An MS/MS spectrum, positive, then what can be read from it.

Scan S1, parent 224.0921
55.055 87 C4H7+ (C7H7NO4 lost)
83.049 49 C5H7O+ (C6H7NO3 lost)
93.070 28
96.044 35
101.060 171 C5H9O2+ (C6H5NO2 lost)
108.045 105 C6H6NO+ (C5H8O3 lost)
121.065 22
124.040 27
124.076 86 C7H10NO+ (C4H4O3 lost)
125.071 28
126.055 142 C6H8NO2+ (C5H6O2 lost)
162.055 57 C9H8NO2+ (C2H6O2 lost)
165.055 41 C9H9O3+ (C2H5NO lost)
178.087 999 C10H12NO2+ (CH2O2 lost)
179.090 114
179.118 23
206.082 290 C11H12NO3+ (H2O lost)
207.085 37
207.113 37
208.097 73
224.092 640 C11H14NO4+ precursor
Interpretation: Ion C11H14NO4+, likely [M+H]+ of C11H13NO4; structure open. tR 0.4 min.

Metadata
Source: Homo sapiens
Mass spectrometer: Q Exactive
Study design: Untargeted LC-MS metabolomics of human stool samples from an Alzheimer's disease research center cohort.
Material: stool
Data set: U19 Stanford ADRC Samples
